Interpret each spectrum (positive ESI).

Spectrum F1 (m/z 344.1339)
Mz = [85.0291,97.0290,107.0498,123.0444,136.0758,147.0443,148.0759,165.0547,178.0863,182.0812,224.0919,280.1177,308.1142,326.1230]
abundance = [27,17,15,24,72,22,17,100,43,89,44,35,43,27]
ion = ["C4H5O2+","C5H5O2+","C7H7O+","C7H7O2+","C8H10NO+","C9H7O2+","C9H10NO+","C9H9O3+","C10H12NO2+","C9H12NO3+","C11H14NO4+","C14H18NO5+ loss of CH2O2 + H2O","C15H18NO6+ loss of 2 H2O",""]
Ion formula C15H22NO8+; adduct and structure open. Class: Carboxylic acids and derivatives. RT = 0.4 min

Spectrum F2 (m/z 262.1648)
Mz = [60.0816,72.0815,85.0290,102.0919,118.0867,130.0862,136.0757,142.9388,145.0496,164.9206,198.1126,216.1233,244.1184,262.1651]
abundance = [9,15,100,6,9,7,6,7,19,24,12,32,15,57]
ion = ["C3H10N+","C4H10N+","C4H5O2+","C5H12NO+","C5H12NO2+","C6H12NO2+","C8H10NO+","","C6H9O4+","","C10H16NO3+ loss of C2H8O2","C10H18NO4+ loss of C2H6O","","C12H24NO5+ precursor"]
Fragments are those of a acylcarnitine. Mass fits CAR 5:0;O, C12H23NO5, as [M+H]+. RT = 0.4 min

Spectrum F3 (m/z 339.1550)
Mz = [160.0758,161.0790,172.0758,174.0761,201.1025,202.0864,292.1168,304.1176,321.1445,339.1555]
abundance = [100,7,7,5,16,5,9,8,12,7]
ion = ["C10H10NO+","","C11H10NO+","C7H12NO4+","C12H13N2O+","C12H12NO2+","","","C16H21N2O5+ loss of H2O","C16H23N2O6+ precursor"]
C16H23N2O6+; most likely C16H22N2O6 as [M+H]+. No structure assigned. RT = 0.4 min.
Possible structures for C16H22N2O6 [M+H]+ (probability): Oc1ccc2[nH]cc(CCNCC3(O)OCC(O)C(O)C3O)c2c1: 0.11 | OCC1OC(O)C(NCCc2c[nH]c3ccc(O)cc23)C(O)C1O (in silico): 0.04 | OCC1OC(NCCc2c[nH]c3ccc(O)cc23)C(O)C(O)C1O (in silico): 0.04 | not listed: 0.81

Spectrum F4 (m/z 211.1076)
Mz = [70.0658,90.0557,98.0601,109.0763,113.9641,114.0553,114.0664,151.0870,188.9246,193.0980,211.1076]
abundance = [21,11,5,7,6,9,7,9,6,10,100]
ion = ["C4H8N+","C3H8NO2+","C5H8NO+","C6H9N2+","","C5H8NO2+ loss of C5H7NO","","C8H11N2O+ loss of C2H4O2","","C10H13N2O2+ loss of H2O","C10H15N2O3+ precursor"]
Ion formula C10H15N2O3+; adduct and structure open. RT = 0.5 min.
Possible structures for C10H14N2O3 [M+H]+ (probability): Cyclic-Pro-hyp, O=C1C2CC(O)CN2C(=O)C2CCCN12: 0.10 | O=C(O)C1CCCN1C(=O)C1CC=CN1 (in silico): 0.08 | not listed: 0.82

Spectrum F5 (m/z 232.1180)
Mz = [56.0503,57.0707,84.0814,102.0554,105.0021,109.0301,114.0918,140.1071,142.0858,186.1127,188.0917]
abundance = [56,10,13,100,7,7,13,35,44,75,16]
ion = ["C3H6N+","C4H9+","C5H10N+","C4H8NO2+","","","C6H12NO+","C8H14NO+ loss of C2H4O4","C7H12NO2+ loss of C3H6O3","C9H16NO3+ loss of CH2O2","C8H14NO4+ loss of C2H4O"]
C10H18NO5+; most likely C10H17NO5 as [M+H]+. No structure assigned. Class: Carboxylic acids and derivatives. RT = 0.5 min

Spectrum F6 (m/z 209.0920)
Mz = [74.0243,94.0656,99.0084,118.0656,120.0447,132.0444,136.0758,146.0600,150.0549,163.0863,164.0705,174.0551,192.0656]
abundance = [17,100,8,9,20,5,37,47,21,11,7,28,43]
ion = ["C2H4NO2+","C6H8N+ (piece *c1ccccc1N)","C4H3O3+","C8H8N+ loss of C2H5NO3","C7H6NO+ (piece *C(=O)c1ccccc1N)","C8H6NO+ loss of C2H7NO2","C8H10NO+ (piece *CC(=O)c1ccccc1N)","C9H8NO+ loss of CH5NO2","C8H8NO2+ loss of C2H5NO","C9H11N2O+ loss of CH2O2","C9H10NO2+ loss of CH3NO","C10H8NO2+ loss of H2O + NH3","C10H10NO3+ loss of NH3"]
Level 2: Kynurenine | C10H12N2O3 | [M+H]+ | Nc1ccccc1C(=O)CC(N)C(=O)O Stereochemistry is not determined. Compound class: Organic oxygen compounds > Organooxygen compounds. RT = 0.5 min

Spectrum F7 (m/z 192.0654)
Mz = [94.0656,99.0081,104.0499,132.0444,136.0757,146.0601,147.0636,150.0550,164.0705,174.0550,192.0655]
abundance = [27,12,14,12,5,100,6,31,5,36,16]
ion = ["C6H8N+ loss of C4H2O3","C4H3O3+ loss of C6H7N","C7H6N+ loss of C3H4O3","C8H6NO+ loss of C2H4O2","C8H10NO+ loss of C2O2","C9H8NO+ loss of CH2O2","","C8H8NO2+ loss of C2H2O","C9H10NO2+ loss of CO","C10H8NO2+ loss of H2O","C10H10NO3+ precursor"]
Ion formula C10H10NO3+; adduct and structure open. Possibly formed in the source. RT = 0.5 min

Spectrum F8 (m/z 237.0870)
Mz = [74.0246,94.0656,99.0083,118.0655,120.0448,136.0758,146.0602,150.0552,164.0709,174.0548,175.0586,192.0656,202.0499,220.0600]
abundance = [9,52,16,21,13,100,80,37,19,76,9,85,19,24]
ion = ["C2H4NO2+","C6H8N+","C4H3O3+","C8H8N+","C7H6NO+ (piece *c1ccccc1NC=O)","C8H10NO+","C9H8NO+ loss of C2H5NO3","C8H8NO2+ (piece *C(=O)c1ccccc1NC=O)","C9H10NO2+ (piece *CC(=O)c1ccccc1NC=O)","C10H8NO2+ loss of CH5NO2","","C10H10NO3+ loss of CH3NO","C11H8NO3+ loss of H2O + NH3","C11H10NO4+ loss of NH3"]
C11H12N2O4, seen as [M+H]+. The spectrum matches Formylkynurenine, NC(CC(=O)c1ccccc1NC=O)C(=O)O (MSI level 2). Class: Organooxygen compounds. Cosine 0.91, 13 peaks. RT = 0.5 min

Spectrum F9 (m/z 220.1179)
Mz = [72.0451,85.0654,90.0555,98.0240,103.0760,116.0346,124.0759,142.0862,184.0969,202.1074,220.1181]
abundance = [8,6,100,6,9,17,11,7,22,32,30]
ion = ["C3H6NO+","C5H9O+","C3H8NO2+","C4H4NO2+","C5H11O2+ (piece *C(O)C(C)(C)CO)","C4H6NO3+ (piece *C(=O)NCCC(=O)O)","C7H10NO+ loss of C2H8O4","C7H12NO2+ loss of C2H6O3","C9H14NO3+ loss of 2 H2O","C9H16NO4+ loss of H2O","C9H18NO5+ precursor"]
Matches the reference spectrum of pantothenic acid. Formula C9H17NO5, ion [M+H]+, structure CC(C)(CO)C(O)C(=O)NCCC(=O)O. Isomers are not excluded. RT = 0.5 min

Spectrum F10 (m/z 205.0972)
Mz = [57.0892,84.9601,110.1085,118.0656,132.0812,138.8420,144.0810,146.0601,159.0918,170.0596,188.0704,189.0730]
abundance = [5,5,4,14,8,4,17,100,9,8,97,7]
ion = ["","","","C8H8N+ loss of C3H5NO2","C9H10N+ loss of C2H3NO2","","C10H10N+ loss of CH3NO2","C9H8NO+ loss of C2H5NO","C10H11N2+ loss of CH2O2","C11H8NO+ loss of H2O + NH3","C11H10NO2+ loss of NH3",""]
C11H12N2O2, seen as [M+H]+. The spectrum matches Tryptophan, NC(Cc1c[nH]c2ccccc12)C(=O)O (MSI level 2). Could also be O=C(O)CNCc1c[nH]c2ccccc12. Class: Organoheterocyclic compounds > Indoles and derivatives. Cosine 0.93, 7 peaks. RT = 0.8 min

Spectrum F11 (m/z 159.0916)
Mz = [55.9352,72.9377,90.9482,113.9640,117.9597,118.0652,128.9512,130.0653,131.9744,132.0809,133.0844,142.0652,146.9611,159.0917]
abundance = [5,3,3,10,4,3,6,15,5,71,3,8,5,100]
ion = ["","","","","","C8H8N+ loss of C2H3N","","C9H8N+ loss of CH3N","","C9H10N+ loss of HCN","","C10H8N+ loss of NH3","","C10H11N2+ precursor"]
Ion formula C10H11N2+; adduct and structure open. RT = 0.8 min

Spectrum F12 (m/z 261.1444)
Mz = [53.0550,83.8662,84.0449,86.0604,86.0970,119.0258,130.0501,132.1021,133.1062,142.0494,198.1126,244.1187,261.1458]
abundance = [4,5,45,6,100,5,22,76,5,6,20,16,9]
ion = ["","","C4H6NO+","C4H8NO+","C5H12N+","","C5H8NO3+","C6H14NO2+","","C6H8NO3+","C10H16NO3+ loss of CH5NO2","C11H18NO5+ loss of NH3","C11H21N2O5+ precursor"]
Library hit: gamma-Glutamylleucine; C11H20N2O5; [M+H]+; CC(C)CC(NC(=O)CCC(N)C(=O)O)C(=O)O. No standard was run, so an isomer is possible. Belongs to Organic acids and derivatives / Carboxylic acids and derivatives. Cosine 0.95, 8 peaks. RT = 1.0 min

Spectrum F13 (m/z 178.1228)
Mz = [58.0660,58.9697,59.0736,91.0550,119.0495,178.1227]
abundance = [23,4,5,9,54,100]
ion = ["C3H8N+","","","C7H7+ loss of C4H9NO","C8H7O+ loss of C3H9N","C11H16NO+ precursor"]
Ion formula C11H16NO+; adduct and structure open. Class: Benzene and substituted derivatives. RT = 1.3 min.
Possible structures for C11H16NO [M]+ (probability): (3-formylphenyl)methyl-trimethylazanium, C[N+](C)(C)Cc1cccc(C=O)c1: 0.34 | (2-formylphenyl)methyl-trimethylazanium, C[N+](C)(C)Cc1ccccc1C=O: 0.27 | trimethyl(phenacyl)azanium, C[N+](C)(C)CC(=O)c1ccccc1: 0.16 | (4-formylphenyl)methyl-trimethylazanium, C[N+](C)(C)Cc1ccc(C=O)cc1: 0.04 | not listed: 0.19

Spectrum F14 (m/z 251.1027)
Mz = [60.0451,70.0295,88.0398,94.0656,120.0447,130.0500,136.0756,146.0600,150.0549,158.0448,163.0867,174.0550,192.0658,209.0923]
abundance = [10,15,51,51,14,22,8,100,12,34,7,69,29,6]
ion = ["C2H6NO+","C3H4NO+","C3H6NO2+","C6H8N+ (piece *c1ccccc1N)","C7H6NO+ (piece *C(=O)c1ccccc1N)","C5H8NO3+ (piece *CC(NC(C)=O)C(=O)O)","C8H10NO+ (piece *CC(=O)c1ccccc1N)","C9H8NO+","C8H8NO2+","C6H8NO4+ (piece *C(=O)CC(NC(C)=O)C(=O)O)","C9H11N2O+ loss of C3H4O3","C10H8NO2+ loss of C2H7NO2","C10H10NO3+ (piece *C(CC(=O)c1ccccc1N)C(=O)O)","C10H13N2O3+ loss of C2H2O"]
C12H14N2O4, [M+H]+, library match (level 2). SMILES CC(=O)NC(CC(=O)c1ccccc1N)C(=O)O. RT = 2.5 min

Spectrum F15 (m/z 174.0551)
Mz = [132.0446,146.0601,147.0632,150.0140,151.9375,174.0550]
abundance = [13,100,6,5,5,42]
ion = ["C8H6NO+ loss of C2H2O","C9H8NO+ loss of CO","","","","C10H8NO2+ precursor"]
Ion formula C10H8NO2+; adduct and structure open. RT = 2.5 min.
Possible structures (probability): (2-oxo-2,3-dihydro-1H-indol-3-yl)acetic acid, O=C(O)CC1C(O)=Nc2ccccc21 as [M+H-H2O]+: 0.26 | N-Phenylmaleimide, O=C1C=CC(=O)N1c1ccccc1 as [M+H]+: 0.04 | not listed: 0.70

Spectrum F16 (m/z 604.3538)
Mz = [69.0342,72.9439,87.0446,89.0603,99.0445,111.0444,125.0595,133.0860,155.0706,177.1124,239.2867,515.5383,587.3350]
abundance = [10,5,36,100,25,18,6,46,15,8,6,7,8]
ion = ["C4H5O+","","C4H7O2+","C4H9O2+","C5H7O2+","C6H7O2+","C7H9O2+","C6H13O3+","C8H11O3+","C8H17O4+","","",""]
C26H54NO14+; most likely C26H50O14 as [M+NH4]+. No structure assigned. RT = 2.9 min.
Possible structures for C26H50O14 [M+NH4]+ (probability): OCCOCCOCCOCCOCCOC1COC2C(OCCOCCOCCOCCOCCO)COC12 (in silico): 0.11 | OCCOCCOCCOCCOCCOCCOC1COC2C(OCCOCCOCCOCCO)COC12 (in silico): 0.04 | not listed: 0.85

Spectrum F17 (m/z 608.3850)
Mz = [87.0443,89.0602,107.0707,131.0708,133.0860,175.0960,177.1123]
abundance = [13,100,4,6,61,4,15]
ion = ["C4H7O2+","C4H9O2+ (piece *CCOCCO)","C4H11O3+ (piece *OCCOCCO)","C6H11O3+","C6H13O3+ (piece *CCOCCOCCO)","C8H15O4+","C8H17O4+ (piece *CCOCCOCCOCCO)"]
C26H54O14, seen as [M+NH4]+; assigned to HO-PEG13-OH, OCCOCCOCCOCCOCCOCCOCCOCCOCCOCCOCCOCCOCCO. Class: Organooxygen compounds. RT = 3.0 min.
Possible structures for C26H54O14 [M+NH4]+ (probability): HO-PEG13-OH, OCCOCCOCCOCCOCCOCCOCCOCCOCCOCCOCCOCCOCCO: 0.97 | not listed: 0.03

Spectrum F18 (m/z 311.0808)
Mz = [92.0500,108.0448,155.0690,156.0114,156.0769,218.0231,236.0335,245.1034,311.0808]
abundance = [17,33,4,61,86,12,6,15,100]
ion = ["C6H6N+","C6H6NO+","","C6H6NO2S+","C6H10N3O2+","C6H8N3O4S+ loss of C6H7N","","C12H13N4O2+ loss of H2O2S","C12H15N4O4S+ precursor"]
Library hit: Sulfadimethoxine; C12H14N4O4S; [M+H]+; COc1cc(NS(=O)(=O)c2ccc(N)cc2)nc(OC)n1. The isomer Sulfadoxine (COc1ncnc(NS(=O)(=O)c2ccc(N)cc2)c1OC) fits about as well. RT = 3.6 min

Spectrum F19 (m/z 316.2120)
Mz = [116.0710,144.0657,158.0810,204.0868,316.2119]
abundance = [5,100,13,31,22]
ion = ["C5H10NO2+","C6H10NO3+","C7H12NO3+","C8H14NO5+","C16H30NO5+ precursor"]
C16H30NO5+; most likely C16H29NO5 as [M+H]+. No structure assigned. Class: Carboxylic acids and derivatives. RT = 4.1 min

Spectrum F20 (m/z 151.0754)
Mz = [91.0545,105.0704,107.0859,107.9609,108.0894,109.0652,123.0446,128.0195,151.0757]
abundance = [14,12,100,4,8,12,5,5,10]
ion = ["C7H7+ loss of C2H4O2","C8H9+ loss of CH2O2","C8H11+ loss of CO2","","","C7H9O+ loss of C2H2O","C7H7O2+ loss of C2H4","","C9H11O2+ precursor"]
C9H11O2+; most likely C9H10O2 as [M+H]+. No structure assigned. Class: Benzene and substituted derivatives. RT = 4.2 min.
Possible structures for C9H10O2 [M+H]+ (probability): 3,4-Dimethylbenzoic acid, Cc1ccc(C(=O)O)cc1C: 0.22 | Hydrocinnamic acid, O=C(O)CCc1ccccc1: 0.09 | 3,5-dimethylbenzoic acid, Cc1cc(C)cc(C(=O)O)c1: 0.08 | 2,3-dimethylbenzoic acid, Cc1cccc(C(=O)O)c1C: 0.07 | 2,4-dimethylbenzoic acid, Cc1ccc(C(=O)O)c(C)c1: 0.05 | not listed: 0.49

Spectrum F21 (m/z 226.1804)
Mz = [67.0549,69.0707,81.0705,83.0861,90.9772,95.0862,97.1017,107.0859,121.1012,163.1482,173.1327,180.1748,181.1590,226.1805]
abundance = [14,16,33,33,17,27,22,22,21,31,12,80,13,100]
ion = ["C5H7+","C5H9+","C6H9+","C6H11+","","C7H11+","C7H13+","C8H11+","C9H13+","C12H19+ loss of CH5NO2","C13H17+ loss of 2 H2O + NH3","C12H22N+ loss of CH2O2","C12H21O+ loss of CH3NO","C13H24NO2+ precursor"]
Ion formula C13H24NO2+; adduct and structure open. RT = 4.3 min.
Possible structures (probability): 13-amino-13-oxotridecanoic acid, NC(=O)CCCCCCCCCCCC(=O)O as [M+H-H2O]+ (in silico): 0.09 | azacyclotetradecane-2,14-dione, O=C1CCCCCCCCCCCC(=O)N1 as [M+H]+: 0.03 | 12-(methylamino)-12-oxododecanoic acid, CNC(=O)CCCCCCCCCCC(=O)O as [M+H-H2O]+: 0.03 | not listed: 0.85

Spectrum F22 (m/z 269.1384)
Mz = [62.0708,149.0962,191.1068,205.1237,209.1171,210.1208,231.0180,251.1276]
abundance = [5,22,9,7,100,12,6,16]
ion = ["","C10H13O+","C12H15O2+ loss of C2H6O3","C13H17O2+ loss of CH2O2 + H2O","C12H17O3+ loss of C2H4O2","","","C14H19O4+ loss of H2O"]
Ion formula C14H21O5+; adduct and structure open. RT = 4.4 min

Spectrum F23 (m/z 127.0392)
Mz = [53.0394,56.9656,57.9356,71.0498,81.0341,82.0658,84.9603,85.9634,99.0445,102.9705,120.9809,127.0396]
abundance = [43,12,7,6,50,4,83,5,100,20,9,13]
ion = ["C4H5+ loss of C2H2O3","","","C4H7O+ loss of C2O2","C5H5O+ loss of CH2O2","","","","C5H7O2+ loss of CO","","","C6H7O3+ precursor"]
Ion formula C6H7O3+; adduct and structure open. RT = 4.4 min

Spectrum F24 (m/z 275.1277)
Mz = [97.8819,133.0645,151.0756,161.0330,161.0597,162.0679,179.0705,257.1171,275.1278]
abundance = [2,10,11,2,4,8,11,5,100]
ion = ["","C9H9O+","C9H11O2+","","C10H9O2+","C10H10O2+•","C10H11O3+ loss of C6H8O","C16H17O3+ loss of H2O","C16H19O4+ precursor"]
Ion formula C16H19O4+; adduct and structure open. RT = 4.4 min

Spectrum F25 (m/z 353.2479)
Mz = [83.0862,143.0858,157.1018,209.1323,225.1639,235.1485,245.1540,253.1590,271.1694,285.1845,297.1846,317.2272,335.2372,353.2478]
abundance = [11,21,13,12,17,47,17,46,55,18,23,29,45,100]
ion = ["C6H11+","C11H11+","C12H13+","C16H17+","C17H21+","C18H19+","C16H21O2+","C18H21O+","C18H23O2+ loss of C6H10","","C20H25O2+ loss of C4H8","C24H29+ loss of 2 H2O","C24H31O+ loss of H2O","C24H33O2+ precursor"]
Ion formula C24H33O2+; adduct and structure open. Class: Steroids and steroid derivatives. RT = 4.6 min

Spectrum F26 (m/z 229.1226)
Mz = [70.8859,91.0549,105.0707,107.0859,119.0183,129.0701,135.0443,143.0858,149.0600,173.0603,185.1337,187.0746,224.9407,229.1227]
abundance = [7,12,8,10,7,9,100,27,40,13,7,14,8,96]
ion = ["","C7H7+","C8H9+","C8H11+","","C10H9+","C8H7O2+ loss of C7H10","C11H11+ loss of C4H6O2","C9H9O2+ loss of C6H8","C11H9O2+ loss of C4H8","C14H17+ loss of CO2","","","C15H17O2+ precursor"]
Ion formula C15H17O2+; adduct and structure open. RT = 4.7 min

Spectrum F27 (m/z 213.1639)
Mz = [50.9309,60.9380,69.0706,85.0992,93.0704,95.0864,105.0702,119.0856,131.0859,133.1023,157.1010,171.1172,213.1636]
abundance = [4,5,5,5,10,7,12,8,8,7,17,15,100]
ion = ["","","C5H9+","","C7H9+","C7H11+","C8H9+","C9H11+ loss of C7H10","C10H11+ loss of C6H10","C10H13+ loss of C6H8","C12H13+ loss of C4H8","C13H15+ loss of C3H6","C16H21+ precursor"]
Ion formula C16H21+; adduct and structure open. RT = 4.9 min

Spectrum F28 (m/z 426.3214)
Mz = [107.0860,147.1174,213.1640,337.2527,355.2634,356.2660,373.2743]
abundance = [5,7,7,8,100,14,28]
ion = ["","C11H15+","C16H21+","C24H33O+ loss of H11NO4","C24H35O2+ loss of H9NO3","","C24H37O3+ loss of 2 H2O + NH3"]
Level 2: cholic acid | C24H40O5 | [M+NH4]+ | C1(O)CC2CC(O)CCC2(C)C2CC(O)C3(C)C(C(C)CCC(=O)O)CCC3C12. Class: Steroids and steroid derivatives. RT = 5.0 min

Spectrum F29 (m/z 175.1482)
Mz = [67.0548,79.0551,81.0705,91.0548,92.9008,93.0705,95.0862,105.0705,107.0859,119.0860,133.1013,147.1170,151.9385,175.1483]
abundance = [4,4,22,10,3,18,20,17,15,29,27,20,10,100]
ion = ["C5H7+","C6H7+ loss of C7H12","C6H9+ loss of C7H10","C7H7+ loss of C6H12","","C7H9+ loss of C6H10","C7H11+ loss of C6H8","C8H9+ loss of C5H10","C8H11+ loss of C5H8","C9H11+ loss of C4H8","C10H13+ loss of C3H6","C11H15+ loss of C2H4","","C13H19+ precursor"]
Ion formula C13H19+; adduct and structure open. RT = 5.1 min

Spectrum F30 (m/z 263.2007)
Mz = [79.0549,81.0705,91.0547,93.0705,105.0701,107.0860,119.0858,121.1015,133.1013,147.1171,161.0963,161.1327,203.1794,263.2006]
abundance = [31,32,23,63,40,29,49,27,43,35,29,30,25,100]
ion = ["C6H7+","C6H9+","C7H7+","C7H9+","C8H9+","C8H11+","C9H11+","C9H13+","C10H13+","C11H15+","C11H13O+","C12H17+","C15H23+ loss of C2H4O2","C17H27O2+ precursor"]
Ion formula C17H27O2+; adduct and structure open. RT = 5.8 min

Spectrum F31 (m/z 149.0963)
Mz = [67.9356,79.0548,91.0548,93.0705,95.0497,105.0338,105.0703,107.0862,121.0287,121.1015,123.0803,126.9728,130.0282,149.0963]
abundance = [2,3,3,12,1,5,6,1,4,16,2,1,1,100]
ion = ["","C6H7+ loss of C4H6O","C7H7+ loss of C3H6O","C7H9+ loss of C3H4O","C6H7O+ loss of C4H6","C7H5O+ loss of C3H8","C8H9+ loss of C2H4O","C8H11+ loss of C2H2O","","C9H13+ loss of CO","C8H11O+ loss of C2H2","","","C10H13O+ precursor"]
Ion formula C10H13O+; adduct and structure open. RT = 5.8 min

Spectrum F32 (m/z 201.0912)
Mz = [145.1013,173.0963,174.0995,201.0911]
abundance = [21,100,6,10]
ion = ["C11H13+ loss of C2O2","C12H13O+ loss of CO","","C13H13O2+ precursor"]
Ion formula C13H13O2+; adduct and structure open. RT = 5.8 min

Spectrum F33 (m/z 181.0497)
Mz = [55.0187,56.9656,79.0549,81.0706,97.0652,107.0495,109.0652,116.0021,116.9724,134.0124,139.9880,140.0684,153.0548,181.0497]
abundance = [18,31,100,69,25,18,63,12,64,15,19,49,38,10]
ion = ["C3H3O+","","C6H7+","C6H9+ loss of C3O4","C6H9O+ loss of C3O3","C7H7O+ loss of C2H2O3","C7H9O+ loss of C2O3","","","","","","C8H9O3+ loss of CO","C9H9O4+ precursor"]
Ion formula C9H9O4+; adduct and structure open. RT = 5.9 min

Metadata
Organism: Rattus norvegicus
Instrument: Q Exactive
Sample: method: C18 reverse phase, positive mode, Q Exactive; sleep: sleep deprivation; latitude and longitude as deposited: 42.06 N, 87.67 W; extract: methanol-water methanol-water (4:1); time: time point 4; treatment: prebiotic diet (GOS and polydextrose); strain: Sprague Dawley; material: blood plasma
Data set: ONR Primary - Stool and Plasma
